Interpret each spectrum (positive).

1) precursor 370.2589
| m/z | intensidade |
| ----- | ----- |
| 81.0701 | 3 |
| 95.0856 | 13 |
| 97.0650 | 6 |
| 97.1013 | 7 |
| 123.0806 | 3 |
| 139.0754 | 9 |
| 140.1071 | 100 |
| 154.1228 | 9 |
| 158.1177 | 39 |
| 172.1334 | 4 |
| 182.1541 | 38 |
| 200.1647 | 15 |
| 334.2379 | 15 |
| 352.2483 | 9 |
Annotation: Ion C20H36NO5+, likely [M+H]+ of C20H35NO5; structure open. Retention time: 512 s.
Peak assignments: 95.0856 C7H11+; 97.0650 C6H9O+; 97.1013 C7H13+; 139.0754 C8H11O2+; 140.1071 C8H14NO+; 154.1228 C9H16NO+; 158.1177 C8H16NO2+; 182.1541 C11H20NO+; 200.1647 C11H22NO2+; 334.2379 C20H32NO3+ (loss of 2 H2O); 352.2483 C20H34NO4+ (loss of H2O)

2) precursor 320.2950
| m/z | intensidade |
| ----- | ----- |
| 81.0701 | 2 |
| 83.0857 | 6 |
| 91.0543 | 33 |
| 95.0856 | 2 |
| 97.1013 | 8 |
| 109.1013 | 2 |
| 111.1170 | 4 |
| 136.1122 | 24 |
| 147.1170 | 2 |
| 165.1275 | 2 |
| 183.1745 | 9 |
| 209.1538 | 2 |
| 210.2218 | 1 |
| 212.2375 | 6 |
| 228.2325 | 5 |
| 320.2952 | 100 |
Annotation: Ion C21H38NO+, likely [M]+ of C21H38NO; structure open. Class: Benzene and substituted derivatives. Retention time: 514 s.
Structure candidates for C21H38NO [M]+, most likely first: 9% benzyl-(2-hydroxydodecyl)-dimethylazanium, CCCCCCCCCCC(O)C[N+](C)(C)Cc1ccccc1; 6% CCCCCCCCCCCC(O)[N+](C)(C)Cc1ccccc1 (in silico); 85% not listed
Peak assignments: 81.0701 C6H9+; 83.0857 C6H11+; 91.0543 C7H7+; 95.0856 C7H11+; 97.1013 C7H13+; 109.1013 C8H13+; 111.1170 C8H15+; 136.1122 C9H14N+; 147.1170 C11H15+; 165.1275 C11H17O+; 183.1745 C12H23O+; 212.2375 C14H30N+; 228.2325 C14H30NO+ (loss of C7H8); 320.2952 precursor

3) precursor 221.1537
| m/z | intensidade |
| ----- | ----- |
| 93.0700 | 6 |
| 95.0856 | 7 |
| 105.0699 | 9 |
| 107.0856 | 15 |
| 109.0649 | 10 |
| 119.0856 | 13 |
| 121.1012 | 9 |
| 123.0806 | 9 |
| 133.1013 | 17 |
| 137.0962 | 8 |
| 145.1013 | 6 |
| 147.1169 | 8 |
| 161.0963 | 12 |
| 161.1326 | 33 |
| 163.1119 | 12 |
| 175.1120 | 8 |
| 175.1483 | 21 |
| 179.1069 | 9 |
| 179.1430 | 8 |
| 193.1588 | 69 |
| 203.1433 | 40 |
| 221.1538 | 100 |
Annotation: Ion formula C14H21O2+; adduct and structure open. Retention time: 514 s.
Peak assignments: 93.0700 C7H9+; 95.0856 C7H11+; 105.0699 C8H9+; 107.0856 C8H11+; 109.0649 C7H9O+; 119.0856 C9H11+; 121.1012 C9H13+; 123.0806 C8H11O+ (loss of C6H10O); 133.1013 C10H13+ (loss of C4H8O2); 137.0962 C9H13O+ (loss of C5H8O); 145.1013 C11H13+ (loss of C3H8O2); 147.1169 C11H15+ (loss of C3H6O2); 161.0963 C11H13O+ (loss of C3H8O); 161.1326 C12H17+ (loss of C2H4O2); 163.1119 C11H15O+ (loss of C3H6O); 175.1120 C12H15O+ (loss of C2H6O); 175.1483 C13H19+ (loss of CH2O2); 179.1069 C11H15O2+ (loss of C3H6); 179.1430 C12H19O+ (loss of C2H2O); 193.1588 C13H21O+ (loss of CO); 203.1433 C14H19O+ (loss of H2O); 221.1538 precursor

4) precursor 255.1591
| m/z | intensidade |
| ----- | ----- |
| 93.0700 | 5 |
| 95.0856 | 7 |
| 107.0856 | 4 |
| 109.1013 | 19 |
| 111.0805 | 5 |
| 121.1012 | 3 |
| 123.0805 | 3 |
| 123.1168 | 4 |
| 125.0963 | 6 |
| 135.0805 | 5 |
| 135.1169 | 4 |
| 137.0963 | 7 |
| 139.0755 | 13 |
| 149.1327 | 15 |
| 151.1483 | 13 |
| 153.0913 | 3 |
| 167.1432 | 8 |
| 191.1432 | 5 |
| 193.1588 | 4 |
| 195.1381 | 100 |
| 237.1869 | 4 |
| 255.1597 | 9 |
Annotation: Ion formula C14H23O4+; adduct and structure open. Retention time: 515 s.
Peak assignments: 93.0700 C7H9+; 95.0856 C7H11+; 107.0856 C8H11+; 109.1013 C8H13+; 111.0805 C7H11O+; 125.0963 C8H13O+; 135.0805 C9H11O+; 135.1169 C10H15+; 137.0963 C9H13O+; 139.0755 C8H11O2+; 149.1327 C11H17+; 151.1483 C11H19+; 167.1432 C11H19O+ (loss of C3H4O3); 191.1432 C13H19O+ (loss of CH2O2 + H2O); 195.1381 C12H19O2+ (loss of C2H4O2); 255.1597 precursor

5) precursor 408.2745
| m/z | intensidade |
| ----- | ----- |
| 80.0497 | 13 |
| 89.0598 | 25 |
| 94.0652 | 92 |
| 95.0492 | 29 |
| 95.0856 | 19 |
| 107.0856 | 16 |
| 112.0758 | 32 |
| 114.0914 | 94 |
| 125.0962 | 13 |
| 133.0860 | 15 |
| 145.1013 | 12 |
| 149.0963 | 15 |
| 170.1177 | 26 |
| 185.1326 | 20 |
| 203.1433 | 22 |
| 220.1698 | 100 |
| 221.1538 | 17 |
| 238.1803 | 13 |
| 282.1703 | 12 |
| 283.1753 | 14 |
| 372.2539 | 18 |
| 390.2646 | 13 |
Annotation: Best ion formula, uncertain: C23H38NO5+. Retention time: 517 s.
Peak assignments: 80.0497 C5H6N+; 94.0652 C6H8N+; 95.0492 C6H7O+; 95.0856 C7H11+; 107.0856 C8H11+; 112.0758 C6H10NO+; 114.0914 C6H12NO+; 125.0962 C8H13O+; 145.1013 C11H13+; 149.0963 C10H13O+; 170.1177 C9H16NO2+; 185.1326 C14H17+; 203.1433 C14H19O+; 220.1698 C14H22NO+; 221.1538 C14H21O2+; 238.1803 C14H24NO2+; 282.1703 C15H24NO4+; 372.2539 C23H34NO3+ (loss of 2 H2O); 390.2646 C23H36NO4+ (loss of H2O)

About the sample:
Source given for the study: environmental samples
Instrument: Q Exactive
Study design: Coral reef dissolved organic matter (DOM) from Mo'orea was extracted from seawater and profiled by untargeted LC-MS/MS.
Material: seawater DOM (PPL extract)
Setting: coral reef, Mo'orea
Method: Q Exactive LC-MS/MS, PPL extract
Dataset: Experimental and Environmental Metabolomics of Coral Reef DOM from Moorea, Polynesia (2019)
